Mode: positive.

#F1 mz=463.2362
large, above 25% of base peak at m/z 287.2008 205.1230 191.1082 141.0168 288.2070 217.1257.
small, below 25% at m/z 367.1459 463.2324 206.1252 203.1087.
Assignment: The ion is C25H35O8+. (p = 0.97). RT 3.8 min.
Peak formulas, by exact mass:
- 141.0168 C6H5O4+
- 191.1082 C12H15O2+
- 203.1087 C13H15O2+
- 205.1230 C13H17O2+
- 287.2008 C19H27O2+
- 463.2324 C25H35O8+ (precursor)

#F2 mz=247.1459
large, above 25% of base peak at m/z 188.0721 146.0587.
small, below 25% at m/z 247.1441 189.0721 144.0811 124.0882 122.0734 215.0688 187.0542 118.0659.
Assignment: The ion is C14H19N2O2+. (p = 1.00). RT 2.0 min.
Peak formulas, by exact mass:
- 118.0659 C8H8N+
- 144.0811 C10H10N+
- 146.0587 C9H8NO+
- 188.0721 C11H10NO2+ loss of C3H9N
- 247.1441 C14H19N2O2+ (precursor)

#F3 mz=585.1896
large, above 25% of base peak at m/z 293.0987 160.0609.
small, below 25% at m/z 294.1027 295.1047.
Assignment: The ion is C20H33N4O16+. (p = 0.98). RT 0.4 min.
Peak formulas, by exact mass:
- 160.0609 C6H10NO4+
- 293.0987 C10H17N2O8+

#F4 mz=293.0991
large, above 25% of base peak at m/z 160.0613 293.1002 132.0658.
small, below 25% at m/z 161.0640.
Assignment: Level 2: EDTA | C10H16N2O8 | [M+H]+ | O=C(O)CN(CCN(CC(=O)O)CC(=O)O)CC(=O)O. RT 0.3 min.
Peak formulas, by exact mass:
- 132.0658 C5H10NO3+
- 160.0613 C6H10NO4+
- 293.1002 C10H17N2O8+ (precursor)

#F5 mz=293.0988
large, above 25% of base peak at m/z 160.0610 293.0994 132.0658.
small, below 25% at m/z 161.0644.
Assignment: Putatively EDTA (C10H16N2O8, [M+H]+): O=C(O)CN(CCN(CC(=O)O)CC(=O)O)CC(=O)O. RT 0.3 min.
Peak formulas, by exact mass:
- 132.0658 C5H10NO3+
- 160.0610 C6H10NO4+
- 293.0994 C10H17N2O8+ (precursor)

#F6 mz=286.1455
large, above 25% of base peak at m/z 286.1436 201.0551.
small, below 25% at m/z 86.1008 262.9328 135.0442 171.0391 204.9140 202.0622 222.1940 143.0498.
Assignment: The ion is C17H20NO3+. (p = 1.00). RT 3.9 min.
Peak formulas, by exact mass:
- 135.0442 C8H7O2+
- 143.0498 C10H7O+
- 201.0551 C12H9O3+ loss of C5H11N
- 286.1436 C17H20NO3+ (precursor)

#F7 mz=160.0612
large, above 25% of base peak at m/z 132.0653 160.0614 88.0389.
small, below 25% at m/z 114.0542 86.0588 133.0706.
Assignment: The ion is C6H10NO4+. May be an in-source fragment. (p = 0.96). RT 0.3 min.
Peak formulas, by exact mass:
- 86.0588 C4H8NO+ loss of C2H2O3
- 88.0389 C3H6NO2+ loss of C3H4O2
- 114.0542 C5H8NO2+ loss of CH2O2
- 132.0653 C5H10NO3+ loss of CO
- 160.0614 C6H10NO4+ (precursor)

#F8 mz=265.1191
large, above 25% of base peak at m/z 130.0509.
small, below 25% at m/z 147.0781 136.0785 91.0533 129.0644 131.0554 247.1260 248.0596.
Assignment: C13H16N2O4, seen as [M+H]+; assigned to Phenylacetylglutamine, NC(=O)CCC(NC(=O)Cc1ccccc1)C(=O)O. (p = 0.92). RT 2.2 min.
Structure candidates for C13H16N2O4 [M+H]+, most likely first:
- Phenylacetylglutamine, NC(=O)CCC(NC(=O)Cc1ccccc1)C(=O)O: 92%
- not listed: 8%
Peak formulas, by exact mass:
- 91.0533 C7H7+ benzyl/tropylium
- 129.0644 C5H9N2O2+
- 130.0509 C5H8NO3+
- 147.0781 C5H11N2O3+

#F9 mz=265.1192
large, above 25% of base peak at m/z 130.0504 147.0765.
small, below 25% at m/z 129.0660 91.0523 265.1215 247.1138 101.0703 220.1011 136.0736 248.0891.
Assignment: C13H16N2O4, seen as [M+H]+; assigned to Phenylacetylglutamine, NC(=O)CCC(NC(=O)Cc1ccccc1)C(=O)O. Likely class: Carboxylic acids and derivatives. (p = 0.92). RT 2.2 min.
Structure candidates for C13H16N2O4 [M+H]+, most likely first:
- Phenylacetylglutamine, NC(=O)CCC(NC(=O)Cc1ccccc1)C(=O)O: 92%
- not listed: 8%
Peak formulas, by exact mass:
- 101.0703 C4H9N2O+
- 129.0660 C5H9N2O2+
- 130.0504 C5H8NO3+
- 147.0765 C5H11N2O3+
- 248.0891 C13H14NO4+ loss of NH3
- 265.1215 C13H17N2O4+ (precursor)

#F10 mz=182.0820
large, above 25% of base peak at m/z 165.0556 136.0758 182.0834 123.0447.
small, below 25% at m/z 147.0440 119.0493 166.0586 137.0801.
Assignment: Level 2: Tyrosine | C9H11NO3 | [M+H]+ | c1cc(O)ccc1CC(N)C(=O)O. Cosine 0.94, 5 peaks. RT 0.4 min.
Peak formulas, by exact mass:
- 119.0493 C8H7O+ loss of CH5NO2
- 123.0447 C7H7O2+ loss of C2H5NO
- 136.0758 C8H10NO+ loss of CH2O2
- 147.0440 C9H7O2+ loss of H2O + NH3
- 165.0556 C9H9O3+ loss of NH3
- 182.0834 C9H12NO3+ (precursor)

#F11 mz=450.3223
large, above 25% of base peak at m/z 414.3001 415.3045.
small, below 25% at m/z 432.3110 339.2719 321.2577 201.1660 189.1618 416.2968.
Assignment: [M+H]+ of C26H43NO5: Glycoursodeoxycholic acid, CC(CCC(=O)NCC(=O)O)C1CCC2C3C(O)CC4CC(O)CCC4(C)C3CCC12C, or an isomer much like it. (p = 0.95). RT 3.7 min.
Peak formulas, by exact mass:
- 189.1618 C14H21+
- 201.1660 C15H21+
- 321.2577 C24H33+
- 339.2719 C24H35O+
- 414.3001 C26H40NO3+ loss of 2 H2O
- 432.3110 C26H42NO4+ loss of H2O

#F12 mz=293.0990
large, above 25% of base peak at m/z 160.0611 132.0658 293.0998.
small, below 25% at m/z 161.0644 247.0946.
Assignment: Putatively EDTA (C10H16N2O8, [M+H]+): O=C(O)CN(CCN(CC(=O)O)CC(=O)O)CC(=O)O. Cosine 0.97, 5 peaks. RT 0.3 min.
Peak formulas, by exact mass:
- 132.0658 C5H10NO3+
- 160.0611 C6H10NO4+
- 247.0946 C9H15N2O6+ loss of CH2O2
- 293.0998 C10H17N2O8+ (precursor)

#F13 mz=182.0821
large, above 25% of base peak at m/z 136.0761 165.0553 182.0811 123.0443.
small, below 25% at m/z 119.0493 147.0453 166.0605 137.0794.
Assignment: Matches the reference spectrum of Tyrosine. Formula C9H11NO3, ion [M+H]+, structure NC(Cc1ccc(O)cc1)C(=O)O. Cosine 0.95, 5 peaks. RT 0.4 min.
Peak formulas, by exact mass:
- 119.0493 C8H7O+ loss of CH5NO2
- 123.0443 C7H7O2+ loss of C2H5NO
- 136.0761 C8H10NO+ loss of CH2O2
- 147.0453 C9H7O2+ loss of H2O + NH3
- 165.0553 C9H9O3+ loss of NH3
- 182.0811 C9H12NO3+ (precursor)

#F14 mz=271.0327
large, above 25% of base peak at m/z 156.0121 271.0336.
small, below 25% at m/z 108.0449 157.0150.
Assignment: [M+H]+ of sulfamethizole (C9H10N4O2S2); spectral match. n1nc(C)sc1NS(=O)(=O)c1ccc(N)cc1. RT 2.5 min.
Peak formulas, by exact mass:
- 108.0449 C6H6NO+
- 156.0121 C6H6NO2S+
- 271.0336 C9H11N4O2S2+ (precursor)

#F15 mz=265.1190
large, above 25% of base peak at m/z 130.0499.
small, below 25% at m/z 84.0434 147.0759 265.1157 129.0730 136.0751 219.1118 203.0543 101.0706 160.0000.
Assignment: [M+H]+ of Phenylacetylglutamine (C13H16N2O4); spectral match. NC(=O)CCC(NC(=O)Cc1ccccc1)C(=O)O. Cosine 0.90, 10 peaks. RT 2.2 min.
Peak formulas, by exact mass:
- 84.0434 C4H6NO+
- 101.0706 C4H9N2O+
- 130.0499 C5H8NO3+
- 136.0751 C8H10NO+
- 147.0759 C5H11N2O3+
- 219.1118 C12H15N2O2+ loss of CH2O2
- 265.1157 C13H17N2O4+ (precursor)

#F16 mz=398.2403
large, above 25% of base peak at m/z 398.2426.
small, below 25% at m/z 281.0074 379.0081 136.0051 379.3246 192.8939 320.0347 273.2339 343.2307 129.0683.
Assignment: Unassigned. RT 4.0 min.

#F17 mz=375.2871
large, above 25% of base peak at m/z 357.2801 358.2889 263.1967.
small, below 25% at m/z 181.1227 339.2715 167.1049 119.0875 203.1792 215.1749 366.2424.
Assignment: Best ion formula, uncertain: C24H39O3+. Likely class: Steroids and steroid derivatives. (p = 0.79). RT 4.1 min.
Peak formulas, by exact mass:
- 119.0875 C9H11+
- 167.1049 C10H15O2+
- 181.1227 C11H17O2+
- 203.1792 C15H23+
- 339.2715 C24H35O+ loss of 2 H2O
- 357.2801 C24H37O2+ loss of H2O

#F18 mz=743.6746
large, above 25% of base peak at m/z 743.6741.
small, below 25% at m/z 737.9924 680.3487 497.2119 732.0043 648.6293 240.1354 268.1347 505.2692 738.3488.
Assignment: No confident match or formula. RT 2.6 min.

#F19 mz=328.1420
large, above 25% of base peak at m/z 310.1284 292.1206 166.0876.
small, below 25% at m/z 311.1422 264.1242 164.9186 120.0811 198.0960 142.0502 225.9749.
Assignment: The ion is C15H22NO7+. (p = 0.91). RT 0.7 min.
Peak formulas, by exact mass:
- 120.0811 C8H10N+
- 142.0502 C6H8NO3+
- 166.0876 C9H12NO2+
- 198.0960 C6H16NO6+
- 264.1242 C14H18NO4+ loss of CH2O2 + H2O
- 292.1206 C15H18NO5+ loss of 2 H2O
- 310.1284 C15H20NO6+ loss of H2O

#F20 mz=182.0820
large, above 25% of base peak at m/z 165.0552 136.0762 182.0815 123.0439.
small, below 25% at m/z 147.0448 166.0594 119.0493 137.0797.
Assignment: Level 2: Tyrosine | C9H11NO3 | [M+H]+ | NC(Cc1ccc(O)cc1)C(=O)O. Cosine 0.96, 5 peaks. RT 0.4 min.
Peak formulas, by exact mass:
- 119.0493 C8H7O+ loss of CH5NO2
- 123.0439 C7H7O2+ loss of C2H5NO
- 136.0762 C8H10NO+ loss of CH2O2
- 147.0448 C9H7O2+ loss of H2O + NH3
- 165.0552 C9H9O3+ loss of NH3
- 182.0815 C9H12NO3+ (precursor)

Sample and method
Organism: Homo sapiens
Instrument: maXis
Preparation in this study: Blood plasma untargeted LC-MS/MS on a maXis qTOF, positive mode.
Method: LC-MS/MS positive mode maXis
Time: 480 min after dosing
Clinical group: before antibiotics
Material: blood plasma
Treatment: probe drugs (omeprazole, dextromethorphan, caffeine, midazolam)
Project: INN - Drug Metabolism Blood
